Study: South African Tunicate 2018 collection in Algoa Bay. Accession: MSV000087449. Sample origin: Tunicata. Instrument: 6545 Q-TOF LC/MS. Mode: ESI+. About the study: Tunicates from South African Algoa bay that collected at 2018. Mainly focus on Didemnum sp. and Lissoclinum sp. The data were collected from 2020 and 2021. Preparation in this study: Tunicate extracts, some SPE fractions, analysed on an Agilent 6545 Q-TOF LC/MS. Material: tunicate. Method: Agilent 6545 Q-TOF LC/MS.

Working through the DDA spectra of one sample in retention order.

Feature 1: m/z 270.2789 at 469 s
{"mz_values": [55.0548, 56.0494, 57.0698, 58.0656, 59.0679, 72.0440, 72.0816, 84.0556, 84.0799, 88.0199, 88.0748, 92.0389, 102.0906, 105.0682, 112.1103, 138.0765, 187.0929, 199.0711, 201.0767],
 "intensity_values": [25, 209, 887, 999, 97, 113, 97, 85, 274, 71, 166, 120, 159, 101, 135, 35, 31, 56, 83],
 "ann": ["", "C3H6N+", "C4H9+", "C3H8N+", "", "C3H6NO+", "C4H10N+", "", "C5H10N+", "", "C4H10NO+", "", "C5H12NO+", "", "", "", "", "", ""]}
Identity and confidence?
Ion formula C17H36NO+; adduct and structure open.

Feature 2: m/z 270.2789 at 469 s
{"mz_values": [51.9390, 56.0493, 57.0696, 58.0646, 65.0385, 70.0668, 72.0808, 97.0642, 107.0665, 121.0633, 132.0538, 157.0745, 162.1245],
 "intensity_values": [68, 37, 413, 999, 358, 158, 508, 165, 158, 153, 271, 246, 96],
 "ann": ["", "", "C4H9+", "C3H8N+", "C5H5+", "", "C4H10N+", "C6H9O+", "", "", "", "", ""]}
What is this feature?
Ion formula C17H36NO+; adduct and structure open.

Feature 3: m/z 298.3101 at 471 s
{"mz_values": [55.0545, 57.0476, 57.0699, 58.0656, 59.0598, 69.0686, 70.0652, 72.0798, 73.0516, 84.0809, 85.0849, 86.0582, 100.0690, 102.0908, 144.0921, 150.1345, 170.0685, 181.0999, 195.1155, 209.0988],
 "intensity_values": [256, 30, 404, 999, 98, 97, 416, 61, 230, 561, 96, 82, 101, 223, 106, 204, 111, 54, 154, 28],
 "ann": ["C4H7+", "", "C4H9+", "C3H8N+", "", "", "C4H8N+", "C4H10N+", "", "C5H10N+", "", "", "", "C5H12NO+", "", "", "", "", "", ""]}
Which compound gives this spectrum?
Ion formula C19H40NO+; adduct and structure open.
Ranked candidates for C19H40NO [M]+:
- dimethyl-(oxiran-2-ylmethyl)-tetradecylazanium, CCCCCCCCCCCCCC[N+](C)(C)CC1CO1: 0.13
- none of these: 0.87

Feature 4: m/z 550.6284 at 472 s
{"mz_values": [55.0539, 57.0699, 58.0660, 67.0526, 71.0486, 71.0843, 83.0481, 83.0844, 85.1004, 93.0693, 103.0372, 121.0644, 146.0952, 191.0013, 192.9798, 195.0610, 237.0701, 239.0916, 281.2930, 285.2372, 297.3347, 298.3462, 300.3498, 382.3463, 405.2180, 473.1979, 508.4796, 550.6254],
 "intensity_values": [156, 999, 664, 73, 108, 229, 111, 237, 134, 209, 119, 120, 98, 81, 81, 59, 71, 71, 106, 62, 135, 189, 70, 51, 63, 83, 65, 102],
 "ann": ["C4H7+", "C4H9+", "C3H8N+", "", "", "", "", "", "C6H13+", "", "", "", "", "", "", "", "", "", "", "", "", "C20H44N+", "", "", "", "", "", "precursor"]}
Which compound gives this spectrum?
Ion formula C38H80N+; adduct and structure open. Class: Organonitrogen compounds.
Ranked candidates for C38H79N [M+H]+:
- N,N-dimethylhexatriacontan-1-amine, CCCCCCCCCCCCCCCCCCCCCCCCCCCCCCCCCCCCN(C)C: 0.08
- N-ethyl-N-octadecyloctadecan-1-amine, CCCCCCCCCCCCCCCCCCN(CC)CCCCCCCCCCCCCCCCCC: 0.05
- none of these: 0.87

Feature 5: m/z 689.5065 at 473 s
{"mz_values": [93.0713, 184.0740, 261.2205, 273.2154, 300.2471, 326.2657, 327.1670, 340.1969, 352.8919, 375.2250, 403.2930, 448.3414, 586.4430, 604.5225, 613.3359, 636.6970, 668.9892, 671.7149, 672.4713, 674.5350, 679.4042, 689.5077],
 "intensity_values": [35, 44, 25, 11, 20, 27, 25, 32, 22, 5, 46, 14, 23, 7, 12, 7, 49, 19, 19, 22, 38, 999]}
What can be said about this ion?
No confident match or formula.

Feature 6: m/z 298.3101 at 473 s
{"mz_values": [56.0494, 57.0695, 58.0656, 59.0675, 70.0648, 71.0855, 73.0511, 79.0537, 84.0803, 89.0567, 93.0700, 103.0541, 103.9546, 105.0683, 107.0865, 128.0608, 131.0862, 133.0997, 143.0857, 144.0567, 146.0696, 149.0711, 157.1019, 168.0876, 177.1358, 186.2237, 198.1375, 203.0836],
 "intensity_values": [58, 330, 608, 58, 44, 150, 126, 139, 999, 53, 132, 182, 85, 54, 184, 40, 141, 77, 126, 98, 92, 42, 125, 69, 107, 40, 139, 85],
 "ann": ["C3H6N+", "C4H9+", "C3H8N+", "", "C4H8N+", "C5H11+", "", "C6H7+", "C5H10N+", "", "C7H9+", "", "", "", "", "", "", "", "", "", "", "", "", "", "", "", "", ""]}
Annotation?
Ion formula C19H40NO+; adduct and structure open.

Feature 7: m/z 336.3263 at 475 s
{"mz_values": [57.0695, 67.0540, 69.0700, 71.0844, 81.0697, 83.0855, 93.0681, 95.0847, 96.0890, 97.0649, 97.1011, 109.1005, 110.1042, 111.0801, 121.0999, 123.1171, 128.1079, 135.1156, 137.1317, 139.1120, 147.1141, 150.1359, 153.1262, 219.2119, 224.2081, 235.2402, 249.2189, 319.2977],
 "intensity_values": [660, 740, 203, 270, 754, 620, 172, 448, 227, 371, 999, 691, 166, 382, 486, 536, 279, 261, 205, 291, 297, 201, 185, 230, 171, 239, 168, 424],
 "ann": ["C4H9+", "C5H7+", "C5H9+", "", "C6H9+", "C6H11+", "", "C7H11+", "", "C6H9O+", "C7H13+", "C8H13+", "", "C7H11O+", "", "C9H15+", "C7H14NO+", "", "C10H17+", "C9H15O+", "", "", "", "", "", "", "", "C22H39O+ loss of NH3"]}
Which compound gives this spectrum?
Ion formula C22H42NO+; adduct and structure open.

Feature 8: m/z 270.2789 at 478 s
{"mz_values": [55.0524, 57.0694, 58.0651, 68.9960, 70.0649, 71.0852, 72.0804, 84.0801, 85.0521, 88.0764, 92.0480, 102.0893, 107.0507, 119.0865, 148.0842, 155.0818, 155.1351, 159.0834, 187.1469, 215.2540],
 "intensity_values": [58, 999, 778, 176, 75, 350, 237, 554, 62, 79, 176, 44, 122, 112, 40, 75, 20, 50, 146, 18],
 "ann": ["", "C4H9+", "C3H8N+", "", "C4H8N+", "C5H11+", "C4H10N+", "C5H10N+", "", "C4H10NO+", "", "", "", "", "", "", "", "", "", ""]}
Which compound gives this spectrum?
Ion formula C17H36NO+; adduct and structure open.

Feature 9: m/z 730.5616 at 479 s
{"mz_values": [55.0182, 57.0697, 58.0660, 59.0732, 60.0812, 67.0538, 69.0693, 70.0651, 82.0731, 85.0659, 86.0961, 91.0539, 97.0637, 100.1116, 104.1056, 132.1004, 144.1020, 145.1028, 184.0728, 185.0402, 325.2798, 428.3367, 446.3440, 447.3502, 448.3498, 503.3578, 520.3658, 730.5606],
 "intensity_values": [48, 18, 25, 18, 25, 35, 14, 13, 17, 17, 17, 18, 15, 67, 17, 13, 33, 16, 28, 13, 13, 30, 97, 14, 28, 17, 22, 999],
 "ann": ["C3H3O+", "C4H9+", "C3H8N+", "", "", "C5H7+", "C5H9+", "C4H8N+", "", "", "", "C7H7+", "", "C6H14N+", "", "", "C7H14NO2+", "", "", "", "", "C24H46NO5+", "", "", "", "C30H49NO5+•", "C30H50NO6+", "precursor"]}
Annotation?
[M+H]+ of DGTS 34:5, C44H75NO7 (rule-based lipid annotation).

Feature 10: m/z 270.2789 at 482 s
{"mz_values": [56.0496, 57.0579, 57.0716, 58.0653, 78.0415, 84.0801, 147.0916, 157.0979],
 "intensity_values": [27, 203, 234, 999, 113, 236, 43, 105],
 "ann": ["", "", "", "C3H8N+", "", "C5H10N+", "", ""]}
Annotation?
Ion formula C17H36NO+; adduct and structure open.

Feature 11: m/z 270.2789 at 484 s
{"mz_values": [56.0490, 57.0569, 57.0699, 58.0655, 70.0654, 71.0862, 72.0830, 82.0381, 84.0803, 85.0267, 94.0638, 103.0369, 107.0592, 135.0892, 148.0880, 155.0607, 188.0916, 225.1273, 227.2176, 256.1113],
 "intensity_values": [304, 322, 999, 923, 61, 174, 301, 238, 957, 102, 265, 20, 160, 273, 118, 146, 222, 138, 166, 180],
 "ann": ["C3H6N+", "", "C4H9+", "C3H8N+", "C4H8N+", "C5H11+", "", "", "C5H10N+", "", "", "", "", "", "", "", "", "", "", ""]}
Annotation?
Ion formula C17H36NO+; adduct and structure open.

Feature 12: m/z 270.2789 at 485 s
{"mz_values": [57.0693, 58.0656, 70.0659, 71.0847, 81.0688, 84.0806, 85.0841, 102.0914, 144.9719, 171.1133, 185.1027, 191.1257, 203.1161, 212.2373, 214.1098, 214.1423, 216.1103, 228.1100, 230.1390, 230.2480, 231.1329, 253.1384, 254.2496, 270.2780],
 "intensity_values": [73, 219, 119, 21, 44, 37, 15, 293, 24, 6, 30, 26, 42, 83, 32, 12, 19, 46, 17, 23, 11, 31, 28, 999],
 "ann": ["C4H9+", "C3H8N+", "C4H8N+", "C5H11+", "", "C5H10N+", "", "C5H12NO+", "", "", "", "", "", "C14H30N+ loss of C3H6O", "", "", "", "", "", "C14H32NO+ loss of C3H4", "", "", "", "precursor"]}
What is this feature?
Ion formula C17H36NO+; adduct and structure open.

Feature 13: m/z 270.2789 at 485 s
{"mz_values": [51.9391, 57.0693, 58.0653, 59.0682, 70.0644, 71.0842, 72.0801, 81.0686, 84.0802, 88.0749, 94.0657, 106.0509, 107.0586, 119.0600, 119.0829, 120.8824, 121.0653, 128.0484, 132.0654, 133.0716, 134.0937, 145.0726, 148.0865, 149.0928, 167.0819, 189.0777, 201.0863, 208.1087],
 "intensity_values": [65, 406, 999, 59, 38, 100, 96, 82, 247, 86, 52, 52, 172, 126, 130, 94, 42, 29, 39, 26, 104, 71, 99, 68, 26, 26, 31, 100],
 "ann": ["", "C4H9+", "C3H8N+", "", "", "", "C4H10N+", "", "C5H10N+", "C4H10NO+", "", "", "", "", "", "", "", "", "", "", "", "", "", "", "", "", "", ""]}
What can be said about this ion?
Likely formula C17H35NO ([M+H]+, ion C17H36NO+).
Ranked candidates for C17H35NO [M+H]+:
- 4-tridecylmorpholine, CCCCCCCCCCCCCN1CCOCC1: 0.20
- none of these: 0.80

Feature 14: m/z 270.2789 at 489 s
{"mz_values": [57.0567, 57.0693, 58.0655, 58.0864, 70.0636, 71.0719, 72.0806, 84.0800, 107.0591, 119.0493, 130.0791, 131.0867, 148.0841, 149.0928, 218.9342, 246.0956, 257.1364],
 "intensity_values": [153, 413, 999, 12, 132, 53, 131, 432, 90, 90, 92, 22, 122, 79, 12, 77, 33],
 "ann": ["", "C4H9+", "C3H8N+", "", "", "", "C4H10N+", "C5H10N+", "", "", "", "", "", "", "", "", ""]}
Identity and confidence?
Ion formula C17H36NO+; adduct and structure open.

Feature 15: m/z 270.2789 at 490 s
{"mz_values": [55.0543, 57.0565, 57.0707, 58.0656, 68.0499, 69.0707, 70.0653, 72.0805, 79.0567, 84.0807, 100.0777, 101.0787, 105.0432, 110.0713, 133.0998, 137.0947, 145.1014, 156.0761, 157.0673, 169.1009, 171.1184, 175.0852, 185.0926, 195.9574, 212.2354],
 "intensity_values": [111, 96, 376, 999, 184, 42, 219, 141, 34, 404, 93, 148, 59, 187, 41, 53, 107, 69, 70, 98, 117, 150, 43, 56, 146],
 "ann": ["C4H7+", "", "C4H9+", "C3H8N+", "C4H6N+", "C5H9+", "C4H8N+", "C4H10N+", "", "C5H10N+", "", "", "", "", "", "", "", "", "", "", "", "", "", "", ""]}
What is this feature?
Ion formula C17H36NO+; adduct and structure open.

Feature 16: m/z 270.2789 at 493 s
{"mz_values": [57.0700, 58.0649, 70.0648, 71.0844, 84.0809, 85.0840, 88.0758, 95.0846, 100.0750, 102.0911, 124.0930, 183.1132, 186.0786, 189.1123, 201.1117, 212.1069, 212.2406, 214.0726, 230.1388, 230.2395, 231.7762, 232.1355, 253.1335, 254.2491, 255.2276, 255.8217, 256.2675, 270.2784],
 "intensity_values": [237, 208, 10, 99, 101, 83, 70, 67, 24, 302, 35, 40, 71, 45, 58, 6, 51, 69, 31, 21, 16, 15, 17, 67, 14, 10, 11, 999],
 "ann": ["C4H9+", "C3H8N+", "", "", "C5H10N+", "", "C4H10NO+", "C7H11+", "C5H10NO+", "C5H12NO+", "", "", "", "", "", "", "", "", "", "", "", "", "", "C16H32NO+ loss of CH4", "", "", "", "precursor"]}
Best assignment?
Likely formula C17H35NO ([M+H]+, ion C17H36NO+).
Ranked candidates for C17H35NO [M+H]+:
- 4-tridecylmorpholine, CCCCCCCCCCCCCN1CCOCC1: 0.38
- 4-(10-methyldodecyl)morpholine, CCC(C)CCCCCCCCCN1CCOCC1: 0.07
- 4-(11-methyldodecyl)morpholine, CC(C)CCCCCCCCCCN1CCOCC1: 0.05
- none of these: 0.50

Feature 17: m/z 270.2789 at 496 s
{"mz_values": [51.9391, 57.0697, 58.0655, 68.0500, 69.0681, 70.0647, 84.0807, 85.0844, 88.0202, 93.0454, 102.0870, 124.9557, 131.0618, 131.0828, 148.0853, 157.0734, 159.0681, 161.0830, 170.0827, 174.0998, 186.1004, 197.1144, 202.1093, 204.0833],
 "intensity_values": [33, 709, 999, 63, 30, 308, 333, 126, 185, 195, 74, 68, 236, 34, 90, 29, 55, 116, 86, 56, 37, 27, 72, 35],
 "ann": ["", "C4H9+", "C3H8N+", "C4H6N+", "", "C4H8N+", "C5H10N+", "", "", "", "", "", "", "", "", "", "", "", "", "", "", "", "", ""]}
Best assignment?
Ion formula C17H36NO+; adduct and structure open.

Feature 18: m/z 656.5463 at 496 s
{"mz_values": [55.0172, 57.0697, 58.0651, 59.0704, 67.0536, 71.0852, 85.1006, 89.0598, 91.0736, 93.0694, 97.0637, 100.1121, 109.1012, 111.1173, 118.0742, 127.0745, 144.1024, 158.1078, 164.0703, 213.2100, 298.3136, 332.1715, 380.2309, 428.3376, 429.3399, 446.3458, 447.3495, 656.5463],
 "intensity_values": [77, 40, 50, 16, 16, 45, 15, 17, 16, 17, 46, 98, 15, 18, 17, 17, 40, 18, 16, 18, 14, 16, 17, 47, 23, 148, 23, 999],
 "ann": ["C3H3O+", "C4H9+", "C3H8N+", "", "C5H7+", "C5H11+", "C6H13+", "", "", "C7H9+", "C6H9O+", "C6H14N+", "C8H13+", "C8H15+", "", "C7H11O2+", "C7H14NO2+", "", "C9H10NO2+", "", "", "C15H26NO7+", "", "C24H46NO5+", "", "C24H48NO6+", "", "precursor"]}
What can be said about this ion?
Lipid: DGTS 28:0 (C38H73NO7, [M+H]+). Sum composition; the individual chains are not resolved.

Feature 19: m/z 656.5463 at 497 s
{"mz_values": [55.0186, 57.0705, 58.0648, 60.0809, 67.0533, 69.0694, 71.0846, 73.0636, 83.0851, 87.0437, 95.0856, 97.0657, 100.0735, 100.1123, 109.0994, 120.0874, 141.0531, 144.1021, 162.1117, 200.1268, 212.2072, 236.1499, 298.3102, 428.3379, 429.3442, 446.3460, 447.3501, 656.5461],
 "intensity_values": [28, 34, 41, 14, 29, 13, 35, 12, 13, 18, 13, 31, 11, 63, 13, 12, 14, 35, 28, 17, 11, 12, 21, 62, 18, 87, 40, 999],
 "ann": ["C3H3O+", "C4H9+", "C3H8N+", "", "C5H7+", "C5H9+", "C5H11+", "", "C6H11+", "C4H7O2+", "C7H11+", "C6H9O+", "", "C6H14N+", "", "", "", "C7H14NO2+", "C7H16NO3+", "", "", "C10H22NO5+", "C19H40NO+", "C24H46NO5+", "", "C24H48NO6+", "", "precursor"]}
Best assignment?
DGTS or DGTA betaine lipid; DGTS 28:0; C38H73NO7; [M+H]+.

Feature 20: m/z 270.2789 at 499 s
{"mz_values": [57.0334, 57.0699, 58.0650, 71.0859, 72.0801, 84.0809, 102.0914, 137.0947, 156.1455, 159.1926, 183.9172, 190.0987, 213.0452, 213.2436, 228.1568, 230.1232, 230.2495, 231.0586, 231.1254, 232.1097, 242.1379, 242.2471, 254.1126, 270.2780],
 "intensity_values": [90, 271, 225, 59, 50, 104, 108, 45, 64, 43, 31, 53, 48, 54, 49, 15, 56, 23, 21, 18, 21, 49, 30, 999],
 "ann": ["C3H5O+", "C4H9+", "C3H8N+", "C5H11+", "C4H10N+", "C5H10N+", "C5H12NO+", "", "", "", "", "", "", "", "", "", "", "", "", "", "", "C15H32NO+ loss of C2H4", "", "precursor"]}
Annotation?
Likely formula C17H35NO ([M+H]+, ion C17H36NO+).
Ranked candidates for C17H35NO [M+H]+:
- 4-tridecylmorpholine, CCCCCCCCCCCCCN1CCOCC1: 0.38
- none of these: 0.62

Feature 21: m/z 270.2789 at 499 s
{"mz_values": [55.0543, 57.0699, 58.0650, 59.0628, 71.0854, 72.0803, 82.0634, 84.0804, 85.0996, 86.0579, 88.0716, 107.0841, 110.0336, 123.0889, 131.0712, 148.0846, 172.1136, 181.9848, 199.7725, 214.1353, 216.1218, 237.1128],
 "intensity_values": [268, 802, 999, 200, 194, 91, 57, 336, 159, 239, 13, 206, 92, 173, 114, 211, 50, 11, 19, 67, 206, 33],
 "ann": ["C4H7+", "C4H9+", "C3H8N+", "", "C5H11+", "C4H10N+", "", "C5H10N+", "", "", "", "", "", "", "", "", "", "", "", "", "", ""]}
Best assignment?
Likely formula C17H35NO ([M+H]+, ion C17H36NO+).
Ranked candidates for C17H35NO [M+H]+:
- 4-tridecylmorpholine, CCCCCCCCCCCCCN1CCOCC1: 0.38
- none of these: 0.62

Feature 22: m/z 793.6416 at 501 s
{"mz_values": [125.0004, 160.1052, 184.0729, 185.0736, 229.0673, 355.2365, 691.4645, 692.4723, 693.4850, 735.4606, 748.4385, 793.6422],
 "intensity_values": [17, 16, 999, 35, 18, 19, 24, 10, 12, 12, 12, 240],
 "ann": ["", "", "C5H15NO4P+", "", "", "", "", "", "", "", "", "precursor"]}
Identity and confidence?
Likely formula C43H86NO8P ([M+NH4]+, ion C43H90N2O8P+).
